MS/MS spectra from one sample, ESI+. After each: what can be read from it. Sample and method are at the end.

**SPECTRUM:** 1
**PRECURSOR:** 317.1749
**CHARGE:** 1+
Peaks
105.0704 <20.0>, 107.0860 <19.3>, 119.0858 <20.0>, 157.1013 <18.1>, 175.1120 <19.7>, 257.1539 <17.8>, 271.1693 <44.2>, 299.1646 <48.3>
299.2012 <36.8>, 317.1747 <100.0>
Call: The ion is C19H25O4+. RT 568 s.
Peaks: 317.1747 C19H25O4+ precursor | 299.1646 C19H23O3+ (H2O lost) | 257.1539 C17H21O2+ (C2H4O2 lost) | 175.1120 C12H15O+ | 119.0858 C9H11+ | 107.0860 C8H11+ | 105.0704 C8H9+

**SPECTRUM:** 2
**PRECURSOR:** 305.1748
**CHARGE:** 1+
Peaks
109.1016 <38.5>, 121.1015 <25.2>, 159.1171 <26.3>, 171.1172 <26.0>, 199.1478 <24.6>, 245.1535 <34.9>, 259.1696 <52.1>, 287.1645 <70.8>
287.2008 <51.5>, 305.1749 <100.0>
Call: The ion is C18H25O4+. RT 568 s.
Peaks: 305.1749 C18H25O4+ precursor | 287.1645 C18H23O3+ (H2O lost) | 259.1696 C17H23O2+ (CH2O2 lost) | 245.1535 C16H21O2+ (C2H4O2 lost) | 171.1172 C13H15+ | 159.1171 C12H15+ | 121.1015 C9H13+ | 109.1016 C8H13+

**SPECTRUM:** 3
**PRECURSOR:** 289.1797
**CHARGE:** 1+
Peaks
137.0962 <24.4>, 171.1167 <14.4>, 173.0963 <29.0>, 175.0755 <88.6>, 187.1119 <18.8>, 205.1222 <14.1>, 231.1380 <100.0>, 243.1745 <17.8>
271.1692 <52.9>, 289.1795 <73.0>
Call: The ion is C18H25O3+. Likely class: Prenol lipids. RT 570 s.
Ranked candidates for C18H24O3 [M+H]+: CC(=O)C=CC=C(C)C=CC1=C(C)C(=O)C(O)CC1(C)C: 12% | not listed: 88%
Peaks: 289.1795 C18H25O3+ precursor | 243.1745 C17H23O+ (CH2O2 lost) | 231.1380 C15H19O2+ (C3H6O lost) | 205.1222 C13H17O2+ (C5H8O lost) | 187.1119 C13H15O+ | 175.0755 C11H11O2+ | 173.0963 C12H13O+ | 171.1167 C13H15+ | 137.0962 C9H13O+

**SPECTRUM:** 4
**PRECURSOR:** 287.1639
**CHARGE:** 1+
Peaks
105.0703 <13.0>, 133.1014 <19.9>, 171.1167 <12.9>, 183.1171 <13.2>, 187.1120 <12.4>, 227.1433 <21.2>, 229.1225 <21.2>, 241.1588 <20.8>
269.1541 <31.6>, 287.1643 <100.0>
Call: The ion is C18H23O3+. RT 571 s.
Peaks: 287.1643 C18H23O3+ precursor | 269.1541 C18H21O2+ (H2O lost) | 241.1588 C17H21O+ (CH2O2 lost) | 229.1225 C15H17O2+ (C3H6O lost) | 227.1433 C16H19O+ (C2H4O2 lost) | 187.1120 C13H15O+ | 183.1171 C14H15+ | 171.1167 C13H15+ | 105.0703 C8H9+

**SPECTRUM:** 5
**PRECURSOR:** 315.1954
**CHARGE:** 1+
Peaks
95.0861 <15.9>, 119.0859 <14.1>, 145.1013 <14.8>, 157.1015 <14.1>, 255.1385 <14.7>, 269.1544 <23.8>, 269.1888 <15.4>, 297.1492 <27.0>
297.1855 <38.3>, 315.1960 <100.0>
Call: The ion is C20H27O3+. RT 572 s.
Peaks: 315.1960 C20H27O3+ precursor | 297.1855 C20H25O2+ (H2O lost) | 269.1544 C18H21O2+ (C2H6O lost) | 255.1385 C17H19O2+ (C3H8O lost) | 119.0859 C9H11+ | 95.0861 C7H11+

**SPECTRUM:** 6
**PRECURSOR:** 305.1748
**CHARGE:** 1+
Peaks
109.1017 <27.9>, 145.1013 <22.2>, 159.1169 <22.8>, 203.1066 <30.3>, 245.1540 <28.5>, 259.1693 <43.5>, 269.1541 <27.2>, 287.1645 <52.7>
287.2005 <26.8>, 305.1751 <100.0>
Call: The ion is C18H25O4+. RT 574 s.
Peaks: 305.1751 C18H25O4+ precursor | 287.1645 C18H23O3+ (H2O lost) | 269.1541 C18H21O2+ (2 H2O lost) | 259.1693 C17H23O2+ (CH2O2 lost) | 245.1540 C16H21O2+ (C2H4O2 lost) | 203.1066 C13H15O2+ | 159.1169 C12H15+ | 109.1017 C8H13+

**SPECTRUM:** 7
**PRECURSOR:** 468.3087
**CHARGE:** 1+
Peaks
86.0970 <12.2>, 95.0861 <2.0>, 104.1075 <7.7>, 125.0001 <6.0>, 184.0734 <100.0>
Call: Lipid: LPC 14:0 (C22H46NO7P, [M+H]+). RT 576 s.
Peaks: 184.0734 C5H15NO4P+ | 125.0001 C2H6O4P+ | 104.1075 C5H14NO+ | 86.0970 C5H12N+

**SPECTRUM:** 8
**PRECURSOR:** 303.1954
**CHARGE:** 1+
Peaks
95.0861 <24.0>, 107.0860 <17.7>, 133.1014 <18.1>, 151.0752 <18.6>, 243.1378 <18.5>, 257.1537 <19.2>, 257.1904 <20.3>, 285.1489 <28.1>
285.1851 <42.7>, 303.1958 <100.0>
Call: The ion is C19H27O3+. RT 576 s.
Peaks: 303.1958 C19H27O3+ precursor | 285.1851 C19H25O2+ (H2O lost) | 257.1904 C18H25O+ (CH2O2 lost) | 257.1537 C17H21O2+ (C2H6O lost) | 151.0752 C9H11O2+ | 107.0860 C8H11+ | 95.0861 C7H11+

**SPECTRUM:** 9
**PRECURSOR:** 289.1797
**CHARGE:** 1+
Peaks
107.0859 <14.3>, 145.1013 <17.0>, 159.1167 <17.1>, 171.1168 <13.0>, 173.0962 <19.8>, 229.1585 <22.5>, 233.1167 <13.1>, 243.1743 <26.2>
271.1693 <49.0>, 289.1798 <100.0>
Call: The ion is C18H25O3+. Possibly formed in the source. RT 577 s.
Peaks: 289.1798 C18H25O3+ precursor | 271.1693 C18H23O2+ (H2O lost) | 243.1743 C17H23O+ (CH2O2 lost) | 173.0962 C12H13O+ | 171.1168 C13H15+ | 159.1167 C12H15+ | 107.0859 C8H11+

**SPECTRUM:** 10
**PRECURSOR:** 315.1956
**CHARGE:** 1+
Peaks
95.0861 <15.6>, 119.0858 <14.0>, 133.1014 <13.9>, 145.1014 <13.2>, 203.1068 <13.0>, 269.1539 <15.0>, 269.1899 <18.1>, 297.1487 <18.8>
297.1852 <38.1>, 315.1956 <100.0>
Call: The ion is C20H27O3+. RT 580 s.
Peaks: 315.1956 C20H27O3+ precursor | 297.1852 C20H25O2+ (H2O lost) | 269.1539 C18H21O2+ (C2H6O lost) | 203.1068 C13H15O2+ | 119.0858 C9H11+ | 95.0861 C7H11+

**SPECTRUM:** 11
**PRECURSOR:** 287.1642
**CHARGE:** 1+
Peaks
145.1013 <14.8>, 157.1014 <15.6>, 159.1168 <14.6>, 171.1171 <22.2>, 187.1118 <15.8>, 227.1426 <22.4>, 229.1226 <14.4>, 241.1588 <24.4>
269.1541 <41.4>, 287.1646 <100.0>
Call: The ion is C18H23O3+. RT 580 s.
Peaks: 287.1646 C18H23O3+ precursor | 269.1541 C18H21O2+ (H2O lost) | 241.1588 C17H21O+ (CH2O2 lost) | 229.1226 C15H17O2+ (C3H6O lost) | 187.1118 C13H15O+ | 171.1171 C13H15+ | 159.1168 C12H15+

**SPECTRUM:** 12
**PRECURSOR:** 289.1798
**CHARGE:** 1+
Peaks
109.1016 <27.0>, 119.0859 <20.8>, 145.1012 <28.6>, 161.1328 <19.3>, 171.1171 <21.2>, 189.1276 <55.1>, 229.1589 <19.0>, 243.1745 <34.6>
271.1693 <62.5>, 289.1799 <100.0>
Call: The ion is C18H25O3+. RT 583 s.
Peaks: 289.1799 C18H25O3+ precursor | 271.1693 C18H23O2+ (H2O lost) | 243.1745 C17H23O+ (CH2O2 lost) | 229.1589 C16H21O+ (C2H4O2 lost) | 189.1276 C13H17O+ | 171.1171 C13H15+ | 161.1328 C12H17+ | 119.0859 C9H11+ | 109.1016 C8H13+

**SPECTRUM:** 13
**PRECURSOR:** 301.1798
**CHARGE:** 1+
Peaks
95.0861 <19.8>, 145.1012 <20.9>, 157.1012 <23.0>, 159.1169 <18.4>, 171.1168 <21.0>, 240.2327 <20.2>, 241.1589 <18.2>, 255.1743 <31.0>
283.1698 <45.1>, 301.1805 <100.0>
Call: The ion is C19H25O3+. RT 583 s.
Peaks: 301.1805 C19H25O3+ precursor | 283.1698 C19H23O2+ (H2O lost) | 241.1589 C17H21O+ (C2H4O2 lost) | 171.1168 C13H15+ | 159.1169 C12H15+ | 95.0861 C7H11+

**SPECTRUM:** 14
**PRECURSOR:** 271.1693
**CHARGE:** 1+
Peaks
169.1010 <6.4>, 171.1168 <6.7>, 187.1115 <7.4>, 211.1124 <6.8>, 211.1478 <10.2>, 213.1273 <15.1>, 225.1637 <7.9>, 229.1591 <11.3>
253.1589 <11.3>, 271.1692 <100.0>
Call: The ion is C18H23O2+. RT 584 s.
Peaks: 271.1692 C18H23O2+ precursor | 253.1589 C18H21O+ (H2O lost) | 229.1591 C16H21O+ (C2H2O lost) | 225.1637 C17H21+ (CH2O2 lost) | 213.1273 C15H17O+ (C3H6O lost) | 211.1124 C15H15O+ (C3H8O lost) | 187.1115 C13H15O+ (C5H8O lost) | 171.1168 C13H15+ | 169.1010 C13H13+

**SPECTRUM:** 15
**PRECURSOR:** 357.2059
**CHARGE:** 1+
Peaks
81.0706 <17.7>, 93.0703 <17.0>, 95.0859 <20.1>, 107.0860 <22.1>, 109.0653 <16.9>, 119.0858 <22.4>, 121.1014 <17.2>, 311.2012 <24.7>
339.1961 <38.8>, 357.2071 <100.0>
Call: Ion formula probably C22H29O4+. RT 584 s.
Peaks: 357.2071 C22H29O4+ precursor | 339.1961 C22H27O3+ (H2O lost) | 311.2012 C21H27O2+ (CH2O2 lost) | 121.1014 C9H13+ | 119.0858 C9H11+ | 109.0653 C7H9O+ | 107.0860 C8H11+ | 95.0859 C7H11+ | 93.0703 C7H9+ | 81.0706 C6H9+

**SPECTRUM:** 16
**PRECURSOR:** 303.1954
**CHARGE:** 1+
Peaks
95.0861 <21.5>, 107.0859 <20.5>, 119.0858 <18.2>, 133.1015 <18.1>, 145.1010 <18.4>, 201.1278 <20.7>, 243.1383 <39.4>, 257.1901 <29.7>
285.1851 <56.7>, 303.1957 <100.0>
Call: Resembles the [M+H]+ spectrum of parthenolide (C=C1C(=O)OC2C1CCC(C)=CCCC1(C)OC21, m/z 249.1485); the precursor differs by +C4H6. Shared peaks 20, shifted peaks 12. That gives C19H26O3 ([M+H]+). Treat the relationship as a lead only. RT 586 s.
Peaks: 303.1957 C19H27O3+ precursor | 285.1851 C19H25O2+ (H2O lost) | 257.1901 C18H25O+ (CH2O2 lost) | 243.1383 C16H19O2+ (C3H8O lost) | 201.1278 C14H17O+ | 119.0858 C9H11+ | 107.0859 C8H11+ | 95.0861 C7H11+

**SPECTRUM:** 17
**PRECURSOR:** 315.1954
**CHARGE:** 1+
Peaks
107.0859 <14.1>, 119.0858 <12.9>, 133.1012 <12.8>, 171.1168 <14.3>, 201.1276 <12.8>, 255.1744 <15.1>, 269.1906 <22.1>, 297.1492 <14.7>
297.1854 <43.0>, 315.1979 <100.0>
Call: The ion is C20H27O3+. RT 586 s.
Peaks: 315.1979 C20H27O3+ precursor | 297.1854 C20H25O2+ (H2O lost) | 269.1906 C19H25O+ (CH2O2 lost) | 255.1744 C18H23O+ (C2H4O2 lost) | 201.1276 C14H17O+ | 171.1168 C13H15+ | 119.0858 C9H11+ | 107.0859 C8H11+

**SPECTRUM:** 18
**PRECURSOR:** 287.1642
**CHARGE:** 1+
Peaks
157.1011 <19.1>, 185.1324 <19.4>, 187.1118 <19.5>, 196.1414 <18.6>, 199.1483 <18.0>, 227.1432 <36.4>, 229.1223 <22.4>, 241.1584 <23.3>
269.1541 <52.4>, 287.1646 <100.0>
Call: The ion is C18H23O3+. RT 587 s.
Peaks: 287.1646 C18H23O3+ precursor | 269.1541 C18H21O2+ (H2O lost) | 229.1223 C15H17O2+ (C3H6O lost) | 227.1432 C16H19O+ (C2H4O2 lost) | 199.1483 C15H19+ (C3H4O3 lost) | 187.1118 C13H15O+ | 185.1324 C14H17+

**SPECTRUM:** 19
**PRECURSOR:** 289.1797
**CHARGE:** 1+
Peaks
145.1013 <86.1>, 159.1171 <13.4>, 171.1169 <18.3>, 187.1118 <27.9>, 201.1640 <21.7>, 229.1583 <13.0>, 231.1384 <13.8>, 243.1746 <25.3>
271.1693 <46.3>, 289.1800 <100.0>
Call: The ion is C18H25O3+. RT 589 s.
Peaks: 289.1800 C18H25O3+ precursor | 271.1693 C18H23O2+ (H2O lost) | 243.1746 C17H23O+ (CH2O2 lost) | 231.1384 C15H19O2+ (C3H6O lost) | 201.1640 C15H21+ (C3H4O3 lost) | 187.1118 C13H15O+ | 171.1169 C13H15+ | 159.1171 C12H15+

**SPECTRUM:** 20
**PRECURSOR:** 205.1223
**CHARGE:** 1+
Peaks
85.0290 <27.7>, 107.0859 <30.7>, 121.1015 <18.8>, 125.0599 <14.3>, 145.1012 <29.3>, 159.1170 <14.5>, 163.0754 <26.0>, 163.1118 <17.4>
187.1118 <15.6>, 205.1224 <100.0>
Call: The ion is C13H17O2+. RT 590 s.
Peaks: 205.1224 C13H17O2+ precursor | 187.1118 C13H15O+ (H2O lost) | 163.1118 C11H15O+ (C2H2O lost) | 163.0754 C10H11O2+ (C3H6 lost) | 159.1170 C12H15+ (CH2O2 lost) | 125.0599 C7H9O2+ (C6H8 lost) | 121.1015 C9H13+ (C4H4O2 lost) | 107.0859 C8H11+ (C5H6O2 lost) | 85.0290 C4H5O2+

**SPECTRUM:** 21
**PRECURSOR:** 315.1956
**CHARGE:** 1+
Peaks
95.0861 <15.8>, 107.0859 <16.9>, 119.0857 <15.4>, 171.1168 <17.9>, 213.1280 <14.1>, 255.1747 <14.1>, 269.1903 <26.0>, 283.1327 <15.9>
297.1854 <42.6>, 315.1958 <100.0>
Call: The ion is C20H27O3+. RT 593 s.
Peaks: 315.1958 C20H27O3+ precursor | 297.1854 C20H25O2+ (H2O lost) | 269.1903 C19H25O+ (CH2O2 lost) | 255.1747 C18H23O+ (C2H4O2 lost) | 213.1280 C15H17O+ | 171.1168 C13H15+ | 119.0857 C9H11+ | 107.0859 C8H11+ | 95.0861 C7H11+

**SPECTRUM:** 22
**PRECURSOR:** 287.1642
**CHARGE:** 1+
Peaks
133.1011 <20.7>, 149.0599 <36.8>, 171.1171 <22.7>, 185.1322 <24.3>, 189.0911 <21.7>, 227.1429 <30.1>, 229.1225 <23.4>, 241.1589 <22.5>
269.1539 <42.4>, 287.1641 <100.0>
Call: The ion is C18H23O3+. RT 595 s.
Peaks: 287.1641 C18H23O3+ precursor | 269.1539 C18H21O2+ (H2O lost) | 241.1589 C17H21O+ (CH2O2 lost) | 229.1225 C15H17O2+ (C3H6O lost) | 227.1429 C16H19O+ (C2H4O2 lost) | 189.0911 C12H13O2+ (C6H10O lost) | 185.1322 C14H17+ | 171.1171 C13H15+ | 149.0599 C9H9O2+

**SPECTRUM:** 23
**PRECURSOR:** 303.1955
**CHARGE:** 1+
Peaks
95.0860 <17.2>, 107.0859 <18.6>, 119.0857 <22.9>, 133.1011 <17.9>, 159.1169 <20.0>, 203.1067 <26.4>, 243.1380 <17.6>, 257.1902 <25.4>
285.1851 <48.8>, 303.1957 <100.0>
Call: The ion is C19H27O3+. RT 596 s.
Peaks: 303.1957 C19H27O3+ precursor | 285.1851 C19H25O2+ (H2O lost) | 257.1902 C18H25O+ (CH2O2 lost) | 243.1380 C16H19O2+ (C3H8O lost) | 203.1067 C13H15O2+ | 159.1169 C12H15+ | 119.0857 C9H11+ | 107.0859 C8H11+ | 95.0860 C7H11+

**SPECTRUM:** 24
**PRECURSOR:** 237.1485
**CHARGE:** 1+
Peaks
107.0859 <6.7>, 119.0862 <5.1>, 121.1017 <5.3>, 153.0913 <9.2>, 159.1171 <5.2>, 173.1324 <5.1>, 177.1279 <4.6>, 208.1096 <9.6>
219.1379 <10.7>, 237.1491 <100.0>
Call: The ion is C14H21O3+. RT 597 s.
Peaks: 237.1491 C14H21O3+ precursor | 219.1379 C14H19O2+ (H2O lost) | 208.1096 C12H16O3+• | 177.1279 C12H17O+ (C2H4O2 lost) | 173.1324 C13H17+ (CH2O2 + H2O lost) | 159.1171 C12H15+ (C2H6O3 lost) | 153.0913 C9H13O2+ (C5H8O lost) | 121.1017 C9H13+ | 119.0862 C9H11+ | 107.0859 C8H11+

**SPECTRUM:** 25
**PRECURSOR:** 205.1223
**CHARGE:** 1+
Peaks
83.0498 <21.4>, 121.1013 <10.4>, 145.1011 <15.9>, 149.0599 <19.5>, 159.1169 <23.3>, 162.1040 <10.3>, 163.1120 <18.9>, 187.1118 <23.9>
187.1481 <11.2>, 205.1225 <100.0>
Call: The ion is C13H17O2+. RT 598 s.
Peaks: 205.1225 C13H17O2+ precursor | 187.1118 C13H15O+ (H2O lost) | 163.1120 C11H15O+ (C2H2O lost) | 162.1040 C11H14O+• | 159.1169 C12H15+ (CH2O2 lost) | 149.0599 C9H9O2+ (C4H8 lost) | 121.1013 C9H13+ (C4H4O2 lost) | 83.0498 C5H7O+

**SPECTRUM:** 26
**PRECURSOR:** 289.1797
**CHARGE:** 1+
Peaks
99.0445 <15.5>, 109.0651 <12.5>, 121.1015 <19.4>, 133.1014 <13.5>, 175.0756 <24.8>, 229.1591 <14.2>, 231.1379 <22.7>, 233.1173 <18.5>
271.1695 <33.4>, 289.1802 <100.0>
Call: The ion is C18H25O3+. Likely class: Prenol lipids. RT 601 s.
Ranked candidates for C18H24O3 [M+H]+: CC(=O)C=CC=C(C)C=CC1=C(C)C(=O)C(O)CC1(C)C: 11% | not listed: 89%
Peaks: 289.1802 C18H25O3+ precursor | 271.1695 C18H23O2+ (H2O lost) | 233.1173 C14H17O3+ (C4H8 lost) | 231.1379 C15H19O2+ (C3H6O lost) | 229.1591 C16H21O+ (C2H4O2 lost) | 175.0756 C11H11O2+ | 121.1015 C9H13+ | 109.0651 C7H9O+ | 99.0445 C5H7O2+

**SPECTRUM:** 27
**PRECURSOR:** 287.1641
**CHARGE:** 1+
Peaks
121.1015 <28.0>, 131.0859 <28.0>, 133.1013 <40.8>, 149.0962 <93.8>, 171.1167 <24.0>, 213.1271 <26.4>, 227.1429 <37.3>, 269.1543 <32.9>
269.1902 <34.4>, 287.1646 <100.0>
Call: The ion is C18H23O3+. RT 606 s.
Peaks: 287.1646 C18H23O3+ precursor | 269.1543 C18H21O2+ (H2O lost) | 227.1429 C16H19O+ (C2H4O2 lost) | 171.1167 C13H15+ | 149.0962 C10H13O+ | 131.0859 C10H11+ | 121.1015 C9H13+

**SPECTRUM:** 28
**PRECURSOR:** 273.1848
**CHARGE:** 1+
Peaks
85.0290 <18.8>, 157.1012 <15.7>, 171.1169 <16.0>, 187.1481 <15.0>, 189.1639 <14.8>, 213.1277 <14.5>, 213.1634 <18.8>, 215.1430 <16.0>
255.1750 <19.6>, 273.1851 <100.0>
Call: The ion is C18H25O2+. RT 606 s.
Peaks: 273.1851 C18H25O2+ precursor | 255.1750 C18H23O+ (H2O lost) | 215.1430 C15H19O+ (C3H6O lost) | 213.1277 C15H17O+ (C3H8O lost) | 189.1639 C14H21+ (C4H4O2 lost) | 187.1481 C14H19+ (C4H6O2 lost) | 171.1169 C13H15+ | 85.0290 C4H5O2+

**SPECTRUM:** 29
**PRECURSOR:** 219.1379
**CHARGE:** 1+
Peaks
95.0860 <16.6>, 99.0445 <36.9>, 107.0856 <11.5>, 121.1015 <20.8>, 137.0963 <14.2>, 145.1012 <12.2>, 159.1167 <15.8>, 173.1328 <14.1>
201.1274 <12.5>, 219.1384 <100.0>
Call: The ion is C14H19O2+. RT 607 s.
Peaks: 219.1384 C14H19O2+ precursor | 201.1274 C14H17O+ (H2O lost) | 173.1328 C13H17+ (CH2O2 lost) | 159.1167 C12H15+ (C2H4O2 lost) | 137.0963 C9H13O+ (C5H6O lost) | 121.1015 C9H13+ (C5H6O2 lost) | 107.0856 C8H11+ | 99.0445 C5H7O2+ | 95.0860 C7H11+

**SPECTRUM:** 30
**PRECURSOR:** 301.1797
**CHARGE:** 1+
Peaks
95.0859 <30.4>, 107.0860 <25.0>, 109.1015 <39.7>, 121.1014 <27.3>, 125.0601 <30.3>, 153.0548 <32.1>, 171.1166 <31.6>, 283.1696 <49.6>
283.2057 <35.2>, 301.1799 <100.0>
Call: The ion is C19H25O3+. RT 607 s.
Peaks: 301.1799 C19H25O3+ precursor | 283.1696 C19H23O2+ (H2O lost) | 171.1166 C13H15+ | 153.0548 C8H9O3+ | 125.0601 C7H9O2+ | 121.1014 C9H13+ | 109.1015 C8H13+ | 107.0860 C8H11+ | 95.0859 C7H11+

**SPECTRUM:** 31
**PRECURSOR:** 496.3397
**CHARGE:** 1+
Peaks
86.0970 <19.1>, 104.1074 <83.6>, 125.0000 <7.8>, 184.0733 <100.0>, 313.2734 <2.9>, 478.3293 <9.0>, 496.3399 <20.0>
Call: Fragments are those of a lysophosphatidylcholine. Mass fits LPC 16:0, C24H50NO7P, as [M+H]+. RT 614 s.
Peaks: 496.3399 C24H51NO7P+ precursor | 184.0733 C5H15NO4P+ | 125.0000 C2H6O4P+ | 104.1074 C5H14NO+ | 86.0970 C5H12N+

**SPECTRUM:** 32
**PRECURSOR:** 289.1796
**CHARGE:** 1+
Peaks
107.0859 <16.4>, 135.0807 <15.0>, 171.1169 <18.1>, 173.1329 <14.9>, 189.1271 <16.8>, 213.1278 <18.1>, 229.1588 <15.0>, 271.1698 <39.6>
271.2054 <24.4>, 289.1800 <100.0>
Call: The ion is C18H25O3+. RT 619 s.
Ranked candidates for C18H24O3 [M+H]+: CC(=O)C=CC=C(C)C=CC1=C(C)C(=O)C(O)CC1(C)C: 40% | CC12CCC3C(CCC4=CC(=O)CC43C)C1CCC(=O)O2: 5% | not listed: 55%
Peaks: 289.1800 C18H25O3+ precursor | 271.1698 C18H23O2+ (H2O lost) | 229.1588 C16H21O+ (C2H4O2 lost) | 213.1278 C15H17O+ (C3H8O2 lost) | 189.1271 C13H17O+ | 173.1329 C13H17+ | 171.1169 C13H15+ | 135.0807 C9H11O+ | 107.0859 C8H11+

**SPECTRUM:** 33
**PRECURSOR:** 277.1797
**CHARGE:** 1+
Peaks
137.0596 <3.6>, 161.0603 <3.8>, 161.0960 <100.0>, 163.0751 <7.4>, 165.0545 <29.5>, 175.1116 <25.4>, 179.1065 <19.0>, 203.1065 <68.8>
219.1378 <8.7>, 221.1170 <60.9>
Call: The ion is C17H25O3+. RT 621 s.
Ranked candidates for C17H24O3 [M+H]+: CC(C)(C)C1=CC(=CC(=O)CO)C=C(C(C)(C)C)C1=O: 10% | not listed: 90%
Peaks: 203.1065 C13H15O2+ (C4H10O lost) | 179.1065 C11H15O2+ (C6H10O lost) | 175.1116 C12H15O+ | 165.0545 C9H9O3+ | 163.0751 C10H11O2+ | 161.0960 C11H13O+

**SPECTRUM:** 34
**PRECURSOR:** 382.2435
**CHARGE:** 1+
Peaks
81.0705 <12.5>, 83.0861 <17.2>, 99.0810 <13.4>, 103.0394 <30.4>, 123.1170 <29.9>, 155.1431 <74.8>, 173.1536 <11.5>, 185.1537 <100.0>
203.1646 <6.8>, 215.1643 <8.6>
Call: Ion C17H36NO8+, likely [M+NH4]+ of C17H32O8; structure open. RT 623 s.
Peaks: 215.1643 C12H23O3+ | 203.1646 C11H23O3+ | 185.1537 C11H21O2+ | 173.1536 C10H21O2+ | 155.1431 C10H19O+ | 123.1170 C9H15+ | 103.0394 C4H7O3+ | 99.0810 C6H11O+ | 83.0861 C6H11+ | 81.0705 C6H9+

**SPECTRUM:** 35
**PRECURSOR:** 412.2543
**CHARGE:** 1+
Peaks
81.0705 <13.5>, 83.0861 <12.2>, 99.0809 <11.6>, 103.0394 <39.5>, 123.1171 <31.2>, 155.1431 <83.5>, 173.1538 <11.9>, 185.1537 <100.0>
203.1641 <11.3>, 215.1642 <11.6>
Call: Ion C18H38NO9+, likely [M+NH4]+ of C18H34O9; structure open. RT 625 s.
Peaks: 215.1642 C12H23O3+ | 203.1641 C11H23O3+ | 185.1537 C11H21O2+ | 173.1538 C10H21O2+ | 155.1431 C10H19O+ | 123.1171 C9H15+ | 103.0394 C4H7O3+ | 99.0809 C6H11O+ | 83.0861 C6H11+ | 81.0705 C6H9+

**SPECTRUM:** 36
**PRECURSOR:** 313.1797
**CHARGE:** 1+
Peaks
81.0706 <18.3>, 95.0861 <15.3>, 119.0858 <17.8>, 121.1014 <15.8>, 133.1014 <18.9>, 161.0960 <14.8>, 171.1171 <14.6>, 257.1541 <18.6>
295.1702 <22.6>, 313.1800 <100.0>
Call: The ion is C20H25O3+. Possibly formed in the source. RT 627 s.
Peaks: 313.1800 C20H25O3+ precursor | 295.1702 C20H23O2+ (H2O lost) | 257.1541 C17H21O2+ (C3H4O lost) | 171.1171 C13H15+ | 161.0960 C11H13O+ | 121.1014 C9H13+ | 119.0858 C9H11+ | 95.0861 C7H11+ | 81.0706 C6H9+

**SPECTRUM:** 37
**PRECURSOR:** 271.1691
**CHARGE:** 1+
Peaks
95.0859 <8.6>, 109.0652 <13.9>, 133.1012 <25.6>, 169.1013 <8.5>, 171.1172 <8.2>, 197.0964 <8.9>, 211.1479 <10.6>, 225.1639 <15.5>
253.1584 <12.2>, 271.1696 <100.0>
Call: The ion is C18H23O2+. RT 628 s.
Peaks: 271.1696 C18H23O2+ precursor | 225.1639 C17H21+ (CH2O2 lost) | 197.0964 C14H13O+ (C4H10O lost) | 171.1172 C13H15+ | 169.1013 C13H13+ | 109.0652 C7H9O+ | 95.0859 C7H11+

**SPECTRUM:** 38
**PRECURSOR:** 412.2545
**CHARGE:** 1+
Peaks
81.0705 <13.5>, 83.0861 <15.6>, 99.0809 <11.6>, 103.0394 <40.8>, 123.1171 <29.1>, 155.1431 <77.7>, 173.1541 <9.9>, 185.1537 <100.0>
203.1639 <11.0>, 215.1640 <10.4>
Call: Ion C18H38NO9+, likely [M+NH4]+ of C18H34O9; structure open. RT 631 s.
Peaks: 215.1640 C12H23O3+ | 185.1537 C11H21O2+ | 173.1541 C10H21O2+ | 155.1431 C10H19O+ | 123.1171 C9H15+ | 103.0394 C4H7O3+ | 99.0809 C6H11O+ | 83.0861 C6H11+ | 81.0705 C6H9+

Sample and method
Source given for the study: environmental samples
Acquired on: Q Exactive
Study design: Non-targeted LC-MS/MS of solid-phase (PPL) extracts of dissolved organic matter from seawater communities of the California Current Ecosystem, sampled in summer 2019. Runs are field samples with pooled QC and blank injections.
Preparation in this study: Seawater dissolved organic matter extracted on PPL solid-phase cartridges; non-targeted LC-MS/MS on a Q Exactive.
Extract: PPL solid-phase extraction
Setting: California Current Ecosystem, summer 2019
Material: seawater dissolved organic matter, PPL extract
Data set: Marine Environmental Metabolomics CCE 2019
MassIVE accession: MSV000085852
